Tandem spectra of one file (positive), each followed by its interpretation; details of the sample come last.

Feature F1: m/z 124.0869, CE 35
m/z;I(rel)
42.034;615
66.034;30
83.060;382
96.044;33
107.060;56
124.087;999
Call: Composition C6H10N3+; not identified further. (p = 1.00). Retention time: 0.1 min.
Peaks:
124.087 C6H10N3+ (precursor)
107.060 C6H7N2+ (NH3 lost)
83.060 C4H7N2+ (C2H3N lost)
66.034 C4H4N+ (C2H6N2 lost)
42.034 C2H4N+ (C4H6N2 lost)

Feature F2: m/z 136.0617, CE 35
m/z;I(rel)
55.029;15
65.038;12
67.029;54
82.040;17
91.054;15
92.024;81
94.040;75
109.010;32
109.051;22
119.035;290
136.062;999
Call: [M+H]+, C5H5N5, Nc1ncnc2[nH]cnc12, Adenine [level 2] Isomers are not excluded. Belongs to Imidazopyrimidines. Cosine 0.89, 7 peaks. Retention time: 0.1 min.
Peaks:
136.062 C5H6N5+ (precursor)
119.035 C5H3N4+ (NH3 lost)
109.051 C4H5N4+ (HCN lost)
94.040 C4H4N3+ (CH2N2 lost)
92.024 C4H2N3+ (CH4N2 lost)
82.040 C3H4N3+ (C2H2N2 lost)
67.029 C3H3N2+ (C2H3N3 lost)
55.029 C2H3N2+ (C3H3N3 lost)

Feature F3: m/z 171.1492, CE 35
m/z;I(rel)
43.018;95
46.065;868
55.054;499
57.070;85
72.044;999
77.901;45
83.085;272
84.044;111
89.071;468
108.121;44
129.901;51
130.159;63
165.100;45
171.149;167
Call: 3-Cyclohexyl-1,1-dimethylurea, CN(C)C(=O)NC1CCCCC1 or a close isomer (C9H18N2O, [M+H]+). Likely class: Organic carbonic acids and derivatives. (p = 0.95). Retention time: 0.2 min.
Peaks:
171.149 C9H19N2O+ (precursor)
89.071 C3H9N2O+ (C6H10 lost)
84.044 C4H6NO+ (C5H13N lost)
83.085 C6H11+ (C3H8N2O lost)
72.044 C3H6NO+ (C6H13N lost)
57.070 C4H9+
55.054 C4H7+
46.065 C2H8N+
43.018 C2H3O+
Structure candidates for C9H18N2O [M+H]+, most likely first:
46% 3-Cyclohexyl-1,1-dimethylurea, CN(C)C(=O)NC1CCCCC1
54% not listed

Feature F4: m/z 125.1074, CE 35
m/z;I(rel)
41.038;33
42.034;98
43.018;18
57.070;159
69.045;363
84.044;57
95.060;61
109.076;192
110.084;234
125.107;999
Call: Composition C7H13N2+; not identified further. (p = 1.00). Retention time: 0.3 min.
Peaks:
125.107 C7H13N2+ (precursor)
109.076 C6H9N2+ (CH4 lost)
95.060 C5H7N2+ (C2H6 lost)
69.045 C3H5N2+ (C4H8 lost)
57.070 C4H9+ (C3H4N2 lost)
42.034 C2H4N+ (C5H9N lost)
41.038 C3H5+ (C4H8N2 lost)

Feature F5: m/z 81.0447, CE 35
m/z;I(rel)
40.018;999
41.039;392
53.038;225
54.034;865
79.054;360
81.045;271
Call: Composition C4H5N2+; not identified further. (p = 1.00). Retention time: 0.5 min.
Peaks:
81.045 C4H5N2+ (precursor)
54.034 C3H4N+ (HCN lost)
41.039 C3H5+ (CN2 lost)
40.018 C2H2N+ (C2H3N lost)

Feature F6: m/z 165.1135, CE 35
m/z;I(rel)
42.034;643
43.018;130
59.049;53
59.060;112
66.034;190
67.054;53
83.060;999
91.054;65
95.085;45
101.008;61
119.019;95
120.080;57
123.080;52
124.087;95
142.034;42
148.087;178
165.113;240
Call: Composition C8H13N4+; not identified further. (p = 0.94). Retention time: 0.5 min.
Peaks:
165.113 C8H13N4+ (precursor)
148.087 C8H10N3+ (NH3 lost)
124.087 C6H10N3+ (C2H3N lost)
83.060 C4H7N2+ (C4H6N2 lost)
67.054 C5H7+ (C3H6N4 lost)
66.034 C4H4N+ (C4H9N3 lost)
59.060 C2H7N2+
42.034 C2H4N+

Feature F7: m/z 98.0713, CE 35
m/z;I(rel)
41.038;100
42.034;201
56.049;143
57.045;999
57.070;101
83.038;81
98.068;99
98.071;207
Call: Composition C4H8N3+; not identified further. (p = 1.00). Retention time: 0.5 min.
Peaks:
98.071 C4H8N3+ (precursor)
57.045 C2H5N2+ (C2H3N lost)
56.049 C3H6N+ (CH2N2 lost)
42.034 C2H4N+ (C2H4N2 lost)
41.038 C3H5+ (CH3N3 lost)

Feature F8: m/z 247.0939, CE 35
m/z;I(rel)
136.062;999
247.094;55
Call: Composition C10H11N6O2+; not identified further. (p = 0.95). Retention time: 0.5 min.
Peaks:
247.094 C10H11N6O2+ (precursor)
136.062 C5H6N5+
Structure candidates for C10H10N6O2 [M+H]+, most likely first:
9% Nc1ncnc2c1ncn2C1CCC(=O)NC1=O (in silico)
6% O=C1CCC(C(=O)Nc2ncnc3nc[nH]c23)N1 (in silico)
85% not listed

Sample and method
Source: Homo sapiens
Mass spectrometer: Thermo Orbitrap Fusion Lumos Tribrid
Method: HILIC positive mode
Material: CAR-T cells
Treatment: untreated control
Health: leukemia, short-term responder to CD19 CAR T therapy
This injection: outcome: Short term responders
Title: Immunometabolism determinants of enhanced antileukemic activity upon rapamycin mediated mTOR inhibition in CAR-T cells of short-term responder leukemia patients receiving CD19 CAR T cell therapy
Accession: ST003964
